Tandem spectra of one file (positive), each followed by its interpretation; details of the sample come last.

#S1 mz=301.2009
[137.0598,100] = C8H9O2+
[223.1694,22] = C14H23O2+ (loss of C2H6O3)
[221.1538,16] = C14H21O2+ (loss of C2H8O3)
[125.0597,14] = C7H9O2+
[235.1693,12] = C15H23O2+ (loss of CH6O3)
[175.1481,12] = C13H19+
[139.0754,11] = C8H11O2+
[203.1431,11] = C14H19O+ (loss of C2H10O4)
[239.1643,10] = C14H23O3+ (loss of C2H6O2)
[109.0648,10] = C7H9O+
[155.0704,9] = C8H11O3+
[283.1902,8] = C16H27O4+ (loss of H2O)
[107.0855,8] = C8H11+
[265.1803,8] = C16H25O3+ (loss of 2 H2O)
[121.1013,7] = C9H13+
[163.1482,6] = C12H19+
[119.0856,6] = C9H11+
[165.0910,6] = C10H13O2+
[109.1013,5] = C8H13+
[133.1012,5] = C10H13+
[113.0597,5] = C6H9O2+
[247.1694,5] = C16H23O2+ (loss of 3 H2O)
[241.1798,5] = C14H25O3+ (loss of C2H4O2)
[151.0753,5] = C9H11O2+
[219.1746,5] = C15H23O+ (loss of CH6O4)
[111.0442,5] = C6H7O2+
[161.1327,5] = C12H17+
[105.0699,5] = C8H9+
What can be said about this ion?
C16H29O5+; most likely C16H28O5 as [M+H]+. No structure assigned. Retention time: 5.1 min.

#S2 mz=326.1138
[308.1031,100] = C17H14N3O3+ (loss of H2O)
[252.1132,29] = C15H14N3O+ (loss of C2H2O3)
[326.1140,15] = precursor
[309.1067,10]
[290.0925,10] = C17H12N3O2+ (loss of 2 H2O)
[282.1238,9] = C16H16N3O2+ (loss of CO2)
[280.1065,6]
[224.1186,5] = C14H14N3+
[108.0555,5] = C5H6N3+
[229.1554,4]
[145.0649,3]
[123.0804,3]
[235.0868,3]
[253.1164,3]
[110.0714,3]
[212.0918,2]
[183.1493,2]
[207.0923,2]
[116.0704,2]
[132.1021,2]
[224.1283,2]
[283.1275,2]
[120.0810,2]
[236.1282,2]
[130.0651,2]
[264.1137,1]
[281.0937,1]
[280.1211,1]
Identity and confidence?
C17H16N3O4+; most likely C17H15N3O4 as [M+H]+. No structure assigned. Retention time: 3.7 min.

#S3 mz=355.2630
[355.2633,100] = precursor
[159.1170,20] = C12H15+
[337.2527,12] = C24H33O+ (loss of H2O)
[161.1325,10] = C12H17+
[213.1638,9] = C16H21+
[308.9001,9]
[173.1326,8] = C13H17+
[147.1168,6] = C11H15+
[199.1480,6] = C15H19+
[319.2422,5] = C24H31+ (loss of 2 H2O)
[123.0804,5] = C8H11O+
[185.1325,4] = C14H17+
[273.1848,4] = C18H25O2+ (loss of C6H10)
[145.1013,4] = C11H13+
[135.1167,4] = C10H15+
[109.1013,4] = C8H13+
[193.1223,3] = C12H17O2+
[295.2416,3] = C22H31+ (loss of C2H4O2)
[119.0856,3] = C9H11+
[137.0961,3] = C9H13O+
[133.1012,3] = C10H13+
[227.1796,3] = C17H23+
[121.1011,2] = C9H13+
[254.2021,2] = C19H26+•
[187.1483,2] = C14H19+
[101.0597,2] = C5H9O2+
[175.1483,2] = C13H19+
[331.9170,2]
What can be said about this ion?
Ion formula C24H35O2+; adduct and structure open. Retention time: 5.5 min.

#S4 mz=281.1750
[281.1761,100] = precursor
[235.1695,95] = C15H23O2+ (loss of CH2O2)
[217.1590,59] = C15H21O+ (loss of CH2O2 + H2O)
[263.1644,44] = C16H23O3+ (loss of H2O)
[113.0234,32] = C5H5O3+
[245.1535,19] = C16H21O2+ (loss of 2 H2O)
[137.0598,15] = C8H9O2+
[123.0806,14] = C8H11O+
[225.1024,12]
[183.0651,12] = C9H11O4+ (loss of C7H14)
[221.1537,10] = C14H21O2+ (loss of C2H4O2)
[207.1748,9] = C14H23O+ (loss of C2H2O3)
[167.1432,9] = C11H19O+
[109.0649,8] = C7H9O+
[175.0754,8]
[133.0648,8] = C9H9O+
[189.1638,8] = C14H21+ (loss of C2H4O4)
[151.0754,7] = C9H11O2+
[239.1177,7]
[105.0700,7] = C8H9+
[147.0804,7] = C10H11O+
[119.0857,6] = C9H11+
[161.0961,6] = C11H13O+
[203.1432,6] = C14H19O+ (loss of C2H6O3)
[109.1013,6] = C8H13+
[257.9680,6]
[175.1479,5] = C13H19+
[175.1119,5] = C12H15O+
Best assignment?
Ion formula C16H25O4+; adduct and structure open. Retention time: 5.6 min.

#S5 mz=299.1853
[281.1750,100] = C16H25O4+ (loss of H2O)
[235.1694,54] = C15H23O2+ (loss of CH2O2 + H2O)
[217.1589,41] = C15H21O+ (loss of CH6O4)
[263.1644,26] = C16H23O3+ (loss of 2 H2O)
[113.0234,19] = C5H5O3+
[245.1538,12] = C16H21O2+ (loss of 3 H2O)
[137.0598,11] = C8H9O2+
[282.1783,10]
[221.1537,8] = C14H21O2+ (loss of C2H6O3)
[183.0653,8] = C9H11O4+
[167.1432,6] = C11H19O+
[207.1745,6] = C14H23O+ (loss of C2H4O4)
[175.0754,5]
[147.0806,5] = C10H11O+
[218.1621,5]
[189.1641,4] = C14H21+
[105.0700,4] = C8H9+
[236.1727,4]
[119.0856,4] = C9H11+
[133.0648,4]
[175.1481,4]
[109.0649,4]
[203.1434,4]
[151.0754,3]
[165.0549,3]
[161.0598,3]
[179.0706,3]
[133.1013,3]
Annotation?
Ion formula C16H27O5+; adduct and structure open. Retention time: 5.6 min.

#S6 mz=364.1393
[165.0548,100] = C9H9O3+
[136.0758,82] = C8H10NO+
[256.1334,81] = C16H18NO2+
[182.0813,78] = C9H12NO3+
[300.1232,64] = C17H18NO4+ (loss of CH2O2 + H2O)
[318.1339,52] = C17H20NO5+ (loss of CH2O2)
[107.0492,42] = C7H7O+
[272.1285,32] = C16H18NO3+ (loss of C2H4O4)
[141.0183,31] = C6H5O4+
[155.0703,26] = C8H11O3+
[254.1177,23] = C16H16NO2+
[228.1384,23] = C15H18NO+
[123.0440,22] = C7H7O2+
[147.0442,17] = C9H7O2+
[152.0569,17]
[113.0597,15] = C6H9O2+
[135.0677,15] = C8H9NO+•
[274.1443,14] = C16H20NO3+ (loss of C2H2O4)
[119.0492,13] = C8H7O+
[123.0805,12] = C8H11O+
[272.1071,11]
[318.1134,10]
[301.1260,9]
[257.1365,9]
[115.0754,9] = C6H11O2+
[109.0649,9] = C7H9O+
[290.1388,9] = C16H20NO4+ (loss of C2H2O3)
[121.0648,9] = C8H9O+
Identity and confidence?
Ion formula C18H22NO7+; adduct and structure open. Retention time: 4.4 min.

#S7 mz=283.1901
[223.1695,100] = C14H23O2+ (loss of C2H4O2)
[235.1695,94] = C15H23O2+ (loss of CH4O2)
[107.0856,43] = C8H11+
[283.1907,38] = precursor
[139.0755,33] = C8H11O2+
[123.0804,33] = C8H11O+
[265.1801,28] = C16H25O3+ (loss of H2O)
[163.1483,28] = C12H19+
[121.1013,25] = C9H13+
[247.1696,24] = C16H23O2+ (loss of 2 H2O)
[109.1013,22] = C8H13+
[125.0599,19] = C7H9O2+
[119.0856,19] = C9H11+
[173.1327,18] = C13H17+
[133.1013,17] = C10H13+
[177.1640,17] = C13H21+
[175.1483,16] = C13H19+
[121.0648,16] = C8H9O+
[105.0699,15] = C8H9+
[219.1744,15] = C15H23O+ (loss of CH2O2 + H2O)
[137.0598,15] = C8H9O2+
[135.0805,14] = C9H11O+
[131.0856,14] = C10H11+
[135.1169,14] = C10H15+
[253.1797,13] = C15H25O3+ (loss of CH2O)
[109.0649,13] = C7H9O+
[151.0755,12] = C9H11O2+
[189.1639,11] = C14H21+ (loss of C2H6O4)
Annotation?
C16H27O4+; most likely C16H26O4 as [M+H]+. No structure assigned. Retention time: 6.2 min.

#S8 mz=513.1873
[353.1499,100] = C20H21N2O4+
[449.1711,87] = C25H25N2O6+ (loss of CH2O2 + H2O)
[403.1656,77] = C24H23N2O4+
[399.1555,60] = C21H23N2O6+
[120.0809,41]
[238.1228,40] = C16H16NO+
[290.1179,21] = C19H16NO2+
[450.1745,17]
[354.1529,16]
[285.1241,15] = C16H17N2O3+
[284.1132,14] = C13H18NO6+
[336.1231,13] = C20H18NO4+
[495.1764,12] = C26H27N2O8+ (loss of H2O)
[404.1685,12]
[325.1550,11] = C19H21N2O3+
[229.1548,11] = C11H21N2O3+
[136.0758,10] = C8H10NO+
[282.0971,9] = C13H16NO6+
[400.1585,9]
[212.0920,8] = C10H14NO4+
[206.0811,8] = C11H12NO3+
[254.1028,8] = C12H16NO5+
[116.0706,8] = C5H10NO2+
[252.0864,6] = C12H14NO5+
[256.1182,5] = C12H18NO5+
[302.1022,4] = C16H16NO5+
[228.1233,4] = C11H18NO4+
[291.1211,4]
Best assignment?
C26H29N2O9+; most likely C26H28N2O9 as [M+H]+. No structure assigned. Retention time: 3.8 min.

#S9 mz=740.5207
[164.0084,100] = C2H8NNaO4P+
[599.5015,83] = C37H68NaO4+
[577.5194,53] = C37H69O4+
[120.9662,51]
[697.4779,16] = C37H71NaO8P+ (loss of C2H5N)
[600.5052,13]
[226.9516,12]
[578.5221,9]
[740.5190,5] = precursor
[158.9641,4]
[698.4797,4]
[415.2230,4]
[145.9976,4]
[617.5117,4]
[123.0417,3]
[441.2381,3]
[216.9230,3]
[315.3831,2]
[179.0678,2]
[195.0032,2]
[331.9178,2]
[265.2523,2]
[242.9255,1]
[237.1098,1]
[148.0348,1]
[625.4442,1]
[264.2932,1]
[227.9546,1]
Annotation?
C39H76NNaO8P+; most likely C39H76NO8P as [M+Na]+. No structure assigned. Class: Glycerophospholipids. Retention time: 10.7 min.

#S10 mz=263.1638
[263.1642,100] = precursor
[217.1588,58] = C15H21O+ (loss of CH2O2)
[175.0755,42] = C11H11O2+ (loss of C5H12O)
[175.1483,41] = C13H19+ (loss of C3H4O3)
[147.0806,40] = C10H11O+
[119.0856,38] = C9H11+
[189.1639,31] = C14H21+ (loss of C2H2O3)
[245.1538,31] = C16H21O2+ (loss of H2O)
[105.0700,29] = C8H9+
[235.1696,24] = C15H23O2+ (loss of CO)
[139.0391,23] = C7H7O3+
[107.0855,22] = C8H11+
[179.0704,20] = C10H11O3+ (loss of C6H12)
[151.0754,20] = C9H11O2+
[133.1012,19] = C10H13+
[121.1013,18] = C9H13+
[219.1745,16] = C15H23O+ (loss of CO2)
[161.0963,15] = C11H13O+
[165.0911,15] = C10H13O2+ (loss of C6H10O)
[131.0857,13] = C10H11+
[133.0650,13] = C9H9O+
[199.1481,13] = C15H19+ (loss of CH2O2 + H2O)
[143.0857,13] = C11H11+
[191.1795,13] = C14H23+ (loss of C2O3)
[135.0806,12] = C9H11O+
[145.1013,11] = C11H13+
[161.0598,11] = C10H9O2+
[153.0548,10] = C8H9O3+
Which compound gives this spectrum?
Ion formula C16H23O3+; adduct and structure open. Retention time: 5.7 min.

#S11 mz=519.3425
[129.0658,100] = C5H9N2O2+
[147.0765,89] = C5H11N2O3+
[130.0499,89] = C5H8NO3+
[355.2634,44] = C24H35O2+
[101.0710,10] = C4H9N2O+
[337.2527,9] = C24H33O+
[519.3447,9] = precursor
[501.3322,7] = C29H45N2O5+ (loss of H2O)
[288.1237,7] = C16H18NO4+
[356.2668,6]
[373.2736,6] = C24H37O3+
[123.0805,6] = C8H11O+
[390.3006,5] = C24H40NO3+
[484.3052,4] = C29H42NO5+ (loss of H2O + NH3)
[102.0550,4] = C4H8NO2+
[113.0598,4]
[111.0805,3]
[131.0534,3]
[115.0753,3]
[148.0798,3]
[319.2428,3]
[315.0544,2]
[325.1757,2]
[116.0710,2]
[372.2879,2]
[120.0809,2]
[161.0955,2]
[136.0755,2]
What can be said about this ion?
Ion formula C29H47N2O6+; adduct and structure open. Retention time: 4.9 min.

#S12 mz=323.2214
[287.2007,100] = C19H27O2+ (loss of 2 H2O)
[179.1796,93] = C13H23+
[323.2220,82] = precursor
[305.2113,72] = C19H29O3+ (loss of H2O)
[127.0391,56] = C6H7O3+
[259.2058,54] = C18H27O+ (loss of CH2O2 + H2O)
[143.0340,49] = C6H7O4+
[203.1796,41] = C15H23+
[269.1903,37] = C19H25O+ (loss of 3 H2O)
[241.1956,30] = C18H25+ (loss of CH6O4)
[177.1640,29] = C13H21+
[157.1014,29] = C12H13+
[277.2166,28] = C18H29O2+ (loss of CH2O2)
[203.1069,25]
[109.1013,21] = C8H13+
[133.1014,18] = C10H13+
[217.1228,18]
[231.2111,17] = C17H27+ (loss of C2H4O4)
[145.1014,15] = C11H13+
[107.0856,15] = C8H11+
[165.1638,14] = C12H21+
[121.1012,13] = C9H13+
[204.1876,13] = C15H24+•
[190.1590,13]
[119.0856,12] = C9H11+
[175.1119,12] = C12H15O+
[221.1168,12] = C13H17O3+
[125.0233,12] = C6H5O3+
Annotation?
Ion formula C19H31O4+; adduct and structure open. Retention time: 5.2 min.

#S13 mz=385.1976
[226.1077,100] = C11H16NO4+
[132.1020,20] = C6H14NO2+
[182.1178,18] = C10H16NO2+
[367.2231,14]
[339.1918,13] = C17H27N2O5+ (loss of CH2O2)
[180.1021,10] = C10H14NO2+
[208.0972,9] = C11H14NO3+
[158.0450,8] = C6H8NO4+
[164.1073,7] = C10H14NO+
[254.1389,7] = C13H20NO4+
[249.1965,7] = C15H25N2O+
[210.1127,6] = C11H16NO3+
[227.1111,6]
[321.1816,6] = C17H25N2O4+ (loss of CH2O2 + H2O)
[226.1436,4]
[154.0500,4]
[240.1235,3]
[341.2079,3]
[255.0761,3]
[293.1868,3]
[344.1479,3]
[295.2027,2]
[166.1228,2]
[222.1129,2]
[294.1706,2]
[136.1121,1]
[339.0983,1]
[188.0685,1]
What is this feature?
C18H29N2O7+; most likely C18H28N2O7 as [M+H]+. No structure assigned. Retention time: 4.5 min.

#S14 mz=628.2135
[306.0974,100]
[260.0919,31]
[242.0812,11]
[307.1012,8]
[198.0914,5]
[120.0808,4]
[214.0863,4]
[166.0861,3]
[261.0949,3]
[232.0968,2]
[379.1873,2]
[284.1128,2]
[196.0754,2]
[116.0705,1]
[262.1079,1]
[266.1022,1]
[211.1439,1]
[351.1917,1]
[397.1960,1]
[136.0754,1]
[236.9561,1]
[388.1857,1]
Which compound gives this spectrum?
No confident match or formula. Retention time: 4.3 min.

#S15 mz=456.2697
[212.0919,100] = C10H14NO4+
[229.1549,21] = C11H21N2O3+
[182.1177,21] = C10H16NO2+
[184.0970,13] = C9H14NO3+
[325.1761,13] = C16H25N2O5+
[228.1233,10] = C11H18NO4+
[210.1126,9] = C11H16NO3+
[281.1864,7] = C15H25N2O3+
[311.1602,6] = C15H23N2O5+
[213.0952,5]
[200.1282,4] = C10H18NO3+
[116.0707,3]
[297.1445,2]
[114.0551,2]
[183.1493,2]
[438.2606,2]
[226.1079,1]
[326.1805,1]
[183.1210,1]
[148.0607,1]
[315.1578,1]
[132.1021,1]
[309.1802,1]
Which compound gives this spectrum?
C22H38N3O7+; most likely C22H37N3O7 as [M+H]+. No structure assigned. Retention time: 4.2 min.

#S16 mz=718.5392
[577.5193,100] = C37H69O4+
[578.5229,25]
[242.9256,13]
[226.9516,8]
[109.1013,6] = C8H13+
[265.2528,6] = C18H33O+
[239.2370,5] = C16H31O+
[123.1169,3]
[240.9672,2]
[121.1013,2]
[135.1169,2]
[308.2947,2]
[158.9641,2]
[339.2898,1]
[151.1481,1]
[247.2421,1]
[174.9378,1]
[111.1167,1]
[149.1326,1]
[107.0856,1]
Annotation?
Fragments are those of a phosphatidylethanolamine. Mass fits PE 34:1, C39H76NO8P, as [M+H]+. Retention time: 10.7 min.

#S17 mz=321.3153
[321.3153,100] = precursor
[303.3048,26] = C22H39+ (loss of H2O)
[109.1013,18] = C8H13+
[135.1169,17] = C10H15+
[123.1170,16] = C9H15+
[111.1167,15] = C8H15+
[149.1326,10] = C11H17+
[280.1232,9]
[137.1324,7] = C10H17+
[281.1367,7]
[121.1011,6] = C9H13+
[261.1096,5]
[263.1627,4]
[281.2914,4]
[191.0679,4]
[158.0228,3]
[104.0419,3]
[219.1627,3]
What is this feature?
Ion formula C22H41O+; adduct and structure open. Retention time: 8.9 min.

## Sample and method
Source: Streptomyces sp. YR375
Mass spectrometer: Q Exactive
Sample: method: C18 reverse phase, positive mode, Q Exactive; medium: R2A; extract: methanol-water (1:1); strain: Streptomyces sp. YR375; material: culture supernatant
Project: Populus trees 153 microbial isolates
